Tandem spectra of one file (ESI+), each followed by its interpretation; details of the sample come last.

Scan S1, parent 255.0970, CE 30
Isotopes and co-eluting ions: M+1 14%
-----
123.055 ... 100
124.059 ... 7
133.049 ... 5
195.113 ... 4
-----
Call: C11H15N2O5, seen as [M]+. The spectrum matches Nicotinamide riboside, NC(=O)c1ccc[n+](C2OC(CO)C(O)C2O)c1 (MSI level 2). RT 995 s.
Assigned peaks: 133.049 C5H9O4+ (*C1OC(CO)C(O)C1O); 123.055 C6H7N2O+

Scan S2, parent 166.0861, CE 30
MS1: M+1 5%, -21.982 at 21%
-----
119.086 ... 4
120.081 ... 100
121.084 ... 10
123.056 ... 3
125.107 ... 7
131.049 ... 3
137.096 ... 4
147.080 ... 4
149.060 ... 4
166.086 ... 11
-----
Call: [M+H]+ of C9H11NO2: Phenylalanine, NC(Cc1ccccc1)C(=O)O. Class: Carboxylic acids and derivatives. RT 1006 s.
Assigned peaks: 166.086 C9H12NO2+ precursor; 120.081 C8H10N+ phenylalanine immonium
Structure candidates for C9H11NO2 [M+H]+, most likely first: Phenylalanine, NC(Cc1ccccc1)C(=O)O, p=0.90; not listed, p=0.10

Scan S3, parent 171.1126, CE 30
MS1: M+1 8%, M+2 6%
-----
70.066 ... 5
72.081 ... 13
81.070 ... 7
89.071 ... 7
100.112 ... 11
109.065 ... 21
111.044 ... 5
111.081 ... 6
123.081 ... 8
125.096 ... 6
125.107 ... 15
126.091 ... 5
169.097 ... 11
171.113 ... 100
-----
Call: Composition C8H15N2O2+; not identified further. RT 998 s.
Assigned peaks: 171.113 C8H15N2O2+ precursor; 126.091 C7H12NO+ loss of CH3NO; 125.107 C7H13N2+ loss of CH2O2; 111.081 C7H11O+ loss of CH4N2O; 111.044 C6H7O2+ loss of C2H8N2; 109.065 C7H9O+ loss of CH6N2O; 100.112 C6H14N+ loss of C2HNO2; 89.071 C3H9N2O+ loss of C5H6O; 81.070 C6H9+ loss of C2H6N2O2; 72.081 C4H10N+ loss of C4H5NO2; 70.066 C4H8N+

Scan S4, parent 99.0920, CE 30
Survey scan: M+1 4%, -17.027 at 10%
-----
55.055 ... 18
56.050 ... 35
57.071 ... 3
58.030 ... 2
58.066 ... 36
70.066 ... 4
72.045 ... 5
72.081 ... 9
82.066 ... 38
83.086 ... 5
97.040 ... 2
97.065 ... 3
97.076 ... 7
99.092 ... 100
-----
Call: Composition C5H11N2+; not identified further. RT 997 s.
Assigned peaks: 99.092 C5H11N2+ precursor; 82.066 C5H8N+ loss of NH3; 72.081 C4H10N+ loss of HCN; 70.066 C4H8N+ loss of CH3N; 58.066 C3H8N+ loss of C2H3N; 57.071 C4H9+ loss of CH2N2; 56.050 C3H6N+ loss of C2H5N; 55.055 C4H7+ loss of CH4N2

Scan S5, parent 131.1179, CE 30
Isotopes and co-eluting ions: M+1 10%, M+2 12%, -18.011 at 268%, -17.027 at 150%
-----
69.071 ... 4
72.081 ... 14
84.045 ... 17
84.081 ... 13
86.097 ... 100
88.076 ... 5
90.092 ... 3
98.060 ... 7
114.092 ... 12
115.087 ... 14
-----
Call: Ion C6H15N2O+, likely [M+H]+ of C6H14N2O; structure open. RT 1005 s.
Assigned peaks: 115.087 C5H11N2O+ loss of CH4; 114.092 C6H12NO+ loss of NH3; 88.076 C4H10NO+ loss of C2H5N; 86.097 C5H12N+ loss of CH3NO; 84.081 C5H10N+ loss of CH5NO; 72.081 C4H10N+ loss of C2H5NO
Structure candidates for C6H14N2O [M+H]+, most likely first: N-acetylputrescine, CC(=O)NCCCCN, p=0.12; not listed, p=0.88

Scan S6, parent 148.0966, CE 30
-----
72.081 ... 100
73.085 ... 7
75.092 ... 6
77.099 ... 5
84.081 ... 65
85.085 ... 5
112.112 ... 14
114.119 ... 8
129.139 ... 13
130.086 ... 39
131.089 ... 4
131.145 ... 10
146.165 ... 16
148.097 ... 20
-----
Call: Composition C6H14NO3+; not identified further. RT 1001 s.
Assigned peaks: 148.097 C6H14NO3+ precursor; 130.086 C6H12NO2+ loss of H2O; 84.081 C5H10N+ loss of CH2O2 + H2O; 72.081 C4H10N+ loss of C2H4O3

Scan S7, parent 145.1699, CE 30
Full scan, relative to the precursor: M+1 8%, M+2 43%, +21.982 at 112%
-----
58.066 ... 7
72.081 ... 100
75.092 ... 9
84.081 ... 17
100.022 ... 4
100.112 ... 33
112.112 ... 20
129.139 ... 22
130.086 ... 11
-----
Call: Composition C8H21N2+; not identified further. RT 999 s.
Assigned peaks: 129.139 C7H17N2+ loss of CH4; 100.112 C6H14N+ loss of C2H7N; 75.092 C3H11N2+ loss of C5H10; 72.081 C4H10N+ loss of C4H11N; 58.066 C3H8N+ loss of C5H13N

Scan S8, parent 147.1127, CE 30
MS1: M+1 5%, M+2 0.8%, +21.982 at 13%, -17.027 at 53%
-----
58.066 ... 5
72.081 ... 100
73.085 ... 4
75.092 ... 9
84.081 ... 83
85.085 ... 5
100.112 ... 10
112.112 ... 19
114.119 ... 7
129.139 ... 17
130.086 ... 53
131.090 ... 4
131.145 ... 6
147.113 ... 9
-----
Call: Composition C6H15N2O2+; not identified further. RT 998 s.
Assigned peaks: 147.113 C6H15N2O2+ precursor; 130.086 C6H12NO2+ loss of NH3; 84.081 C5H10N+ loss of CH5NO2; 75.092 C3H11N2+ loss of C3H4O2; 72.081 C4H10N+ loss of C2H5NO2; 58.066 C3H8N+ loss of C3H7NO2

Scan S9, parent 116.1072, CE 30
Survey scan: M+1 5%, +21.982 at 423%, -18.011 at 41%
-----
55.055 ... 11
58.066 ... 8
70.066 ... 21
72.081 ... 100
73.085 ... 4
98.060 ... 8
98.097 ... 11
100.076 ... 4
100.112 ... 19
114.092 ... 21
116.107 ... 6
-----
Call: Composition C6H14NO+; not identified further. RT 1004 s.
Assigned peaks: 116.107 C6H14NO+ precursor; 98.097 C6H12N+ loss of H2O; 72.081 C4H10N+ loss of C2H4O; 70.066 C4H8N+ loss of C2H6O; 58.066 C3H8N+ loss of C3H6O; 55.055 C4H7+ loss of C2H7NO

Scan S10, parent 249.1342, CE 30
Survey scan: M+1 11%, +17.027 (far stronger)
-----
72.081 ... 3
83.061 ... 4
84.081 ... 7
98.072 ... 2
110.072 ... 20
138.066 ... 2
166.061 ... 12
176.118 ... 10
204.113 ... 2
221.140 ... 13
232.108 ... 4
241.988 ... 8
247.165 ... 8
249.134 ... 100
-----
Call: Composition C12H17N4O2+; not identified further. RT 995 s.
Assigned peaks: 249.134 C12H17N4O2+ precursor; 232.108 C12H14N3O2+ loss of NH3; 204.113 C11H14N3O+ loss of CH3NO; 176.118 C10H14N3+ loss of C2H3NO2; 166.061 C7H8N3O2+ loss of C5H9N; 138.066 C6H8N3O+; 110.072 C5H8N3+; 98.072 C4H8N3+; 84.081 C5H10N+; 83.061 C4H7N2+; 72.081 C4H10N+

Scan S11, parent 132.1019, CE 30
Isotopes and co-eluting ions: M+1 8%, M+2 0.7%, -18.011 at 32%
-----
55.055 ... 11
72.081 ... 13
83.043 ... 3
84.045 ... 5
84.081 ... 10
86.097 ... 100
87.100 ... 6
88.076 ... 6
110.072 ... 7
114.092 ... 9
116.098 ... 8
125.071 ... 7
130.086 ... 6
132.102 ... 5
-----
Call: Ion C6H14NO2+, likely [M+H]+ of C6H13NO2; structure open. RT 999 s.
Assigned peaks: 132.102 C6H14NO2+ precursor; 114.092 C6H12NO+ loss of H2O; 88.076 C4H10NO+ loss of C2H4O; 86.097 C5H12N+ loss of CH2O2; 84.081 C5H10N+ loss of CH4O2; 84.045 C4H6NO+ loss of C2H8O; 72.081 C4H10N+ loss of C2H4O2; 55.055 C4H7+ loss of C2H7NO2
Structure candidates for C6H13NO2 [M+H]+, most likely first: Leucine, CC(C)CC(N)C(=O)O, p=0.29; Isoleucine, CCC(C)C(N)C(=O)O, p=0.10; not listed, p=0.61

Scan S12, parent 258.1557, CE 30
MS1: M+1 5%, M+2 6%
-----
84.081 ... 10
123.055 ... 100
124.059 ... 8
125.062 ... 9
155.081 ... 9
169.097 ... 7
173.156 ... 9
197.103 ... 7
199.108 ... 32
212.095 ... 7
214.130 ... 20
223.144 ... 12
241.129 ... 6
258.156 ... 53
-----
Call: Tentative composition C10H20N5O3+. RT 995 s.
Assigned peaks: 258.156 C10H20N5O3+ precursor; 241.129 C10H17N4O3+ loss of NH3; 223.144 C10H17N5O+•; 214.130 C8H16N5O2+ loss of C2H4O; 199.108 C9H15N2O3+ loss of CH5N3; 197.103 C8H13N4O2+ loss of C2H7NO; 169.097 C8H13N2O2+ loss of C2H7N3O; 155.081 C7H11N2O2+; 123.055 C6H7N2O+; 84.081 C5H10N+

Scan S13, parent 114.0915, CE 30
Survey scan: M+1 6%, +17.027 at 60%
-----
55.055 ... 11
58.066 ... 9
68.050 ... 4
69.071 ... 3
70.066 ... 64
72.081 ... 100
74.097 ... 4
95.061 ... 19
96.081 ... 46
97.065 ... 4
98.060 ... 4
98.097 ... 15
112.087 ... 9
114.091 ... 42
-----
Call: Composition C6H12NO+; not identified further. RT 1002 s.
Assigned peaks: 114.091 C6H12NO+ precursor; 98.060 C5H8NO+ loss of CH4; 96.081 C6H10N+ loss of H2O; 72.081 C4H10N+ loss of C2H2O; 70.066 C4H8N+ loss of C2H4O; 58.066 C3H8N+ loss of C3H4O; 55.055 C4H7+ loss of C2H5NO

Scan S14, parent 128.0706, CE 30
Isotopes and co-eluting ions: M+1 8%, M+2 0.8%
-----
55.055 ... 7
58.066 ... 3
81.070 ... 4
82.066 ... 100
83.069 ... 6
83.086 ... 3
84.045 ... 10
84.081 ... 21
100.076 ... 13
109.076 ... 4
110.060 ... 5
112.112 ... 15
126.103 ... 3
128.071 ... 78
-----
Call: Composition C6H10NO2+; not identified further. RT 999 s.
Assigned peaks: 128.071 C6H10NO2+ precursor; 110.060 C6H8NO+ loss of H2O; 100.076 C5H10NO+ loss of CO; 84.081 C5H10N+ loss of CO2; 84.045 C4H6NO+ loss of C2H4O; 82.066 C5H8N+ loss of CH2O2; 55.055 C4H7+ loss of C2H3NO2

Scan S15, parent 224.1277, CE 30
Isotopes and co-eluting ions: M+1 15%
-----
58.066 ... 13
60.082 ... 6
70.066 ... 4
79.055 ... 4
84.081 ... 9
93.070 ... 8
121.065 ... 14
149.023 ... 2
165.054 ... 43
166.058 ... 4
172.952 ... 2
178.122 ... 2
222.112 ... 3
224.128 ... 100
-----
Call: Composition C12H18NO3+; not identified further. RT 1002 s.
Assigned peaks: 224.128 C12H18NO3+ precursor; 165.054 C9H9O3+ loss of C3H9N; 121.065 C8H9O+; 93.070 C7H9+; 84.081 C5H10N+; 79.055 C6H7+; 70.066 C4H8N+; 60.082 C3H10N+; 58.066 C3H8N+

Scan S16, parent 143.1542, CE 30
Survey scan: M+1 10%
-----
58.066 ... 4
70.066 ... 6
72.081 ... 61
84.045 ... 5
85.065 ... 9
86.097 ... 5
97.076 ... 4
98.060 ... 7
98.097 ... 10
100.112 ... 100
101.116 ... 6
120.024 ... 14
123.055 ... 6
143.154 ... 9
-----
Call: Composition C8H19N2+; not identified further. RT 999 s.
Assigned peaks: 143.154 C8H19N2+ precursor; 100.112 C6H14N+ loss of C2H5N; 98.097 C6H12N+ loss of C2H7N; 86.097 C5H12N+ loss of C3H7N; 72.081 C4H10N+ loss of C4H9N; 70.066 C4H8N+ loss of C4H11N

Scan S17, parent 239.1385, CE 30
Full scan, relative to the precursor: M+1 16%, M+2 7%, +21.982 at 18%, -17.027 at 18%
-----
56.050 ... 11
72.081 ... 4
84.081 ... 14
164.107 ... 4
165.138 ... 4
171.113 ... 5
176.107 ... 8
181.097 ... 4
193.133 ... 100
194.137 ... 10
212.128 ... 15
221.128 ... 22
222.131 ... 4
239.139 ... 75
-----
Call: Composition C12H19N2O3+; not identified further. RT 996 s.
Assigned peaks: 239.139 C12H19N2O3+ precursor; 221.128 C12H17N2O2+ loss of H2O; 212.128 C11H18NO3+ loss of HCN; 193.133 C11H17N2O+ loss of CH2O2; 181.097 C9H13N2O2+ loss of C3H6O; 176.107 C11H14NO+ loss of CH5NO2; 171.113 C8H15N2O2+ loss of C4H4O; 165.138 C10H17N2+ loss of C2H2O3; 84.081 C5H10N+; 72.081 C4H10N+; 56.050 C3H6N+

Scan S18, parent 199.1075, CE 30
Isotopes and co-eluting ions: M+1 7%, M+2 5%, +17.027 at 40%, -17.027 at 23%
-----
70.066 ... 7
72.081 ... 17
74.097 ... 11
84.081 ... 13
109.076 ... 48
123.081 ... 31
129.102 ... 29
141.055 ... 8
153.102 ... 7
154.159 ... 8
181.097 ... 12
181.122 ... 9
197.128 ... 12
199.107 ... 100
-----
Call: Composition C9H15N2O3+; not identified further. RT 1001 s.
Assigned peaks: 199.107 C9H15N2O3+ precursor; 181.097 C9H13N2O2+ loss of H2O; 153.102 C8H13N2O+ loss of CH2O2; 141.055 C7H9O3+ loss of C2H6N2; 129.102 C6H13N2O+ loss of C3H2O2; 123.081 C8H11O+ loss of CH4N2O2; 109.076 C6H9N2+ loss of C3H6O3; 84.081 C5H10N+; 74.097 C4H12N+; 72.081 C4H10N+; 70.066 C4H8N+

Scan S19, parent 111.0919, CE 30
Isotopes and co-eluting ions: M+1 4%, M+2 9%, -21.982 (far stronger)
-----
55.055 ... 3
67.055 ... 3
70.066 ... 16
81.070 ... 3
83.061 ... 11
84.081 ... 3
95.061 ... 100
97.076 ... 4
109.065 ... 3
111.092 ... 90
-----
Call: Composition C6H11N2+; not identified further. RT 1001 s.
Assigned peaks: 111.092 C6H11N2+ precursor; 97.076 C5H9N2+ loss of CH2; 95.061 C5H7N2+ loss of CH4; 83.061 C4H7N2+ loss of C2H4; 70.066 C4H8N+ loss of C2H3N

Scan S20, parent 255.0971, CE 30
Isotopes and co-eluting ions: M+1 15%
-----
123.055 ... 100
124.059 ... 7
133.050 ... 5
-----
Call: C11H15N2O5, seen as [M]+. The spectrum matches Nicotinamide riboside, NC(=O)c1ccc[n+](C2OC(CO)C(O)C2O)c1 (MSI level 2). RT 1006 s.
Assigned peaks: 133.050 C5H9O4+ (*C1OC(CO)C(O)C1O); 123.055 C6H7N2O+

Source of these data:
Organism: Mus musculus gut microbiota
Mass spectrometer: Thermo Q Exactive Orbitrap
Method: HILIC positive mode
Material: culture medium of fecal microbiota
Time: 24 h
Dose: 4 g/L
Treatment: 13C-cellulose
Sample metadata: matrix: Media
Project: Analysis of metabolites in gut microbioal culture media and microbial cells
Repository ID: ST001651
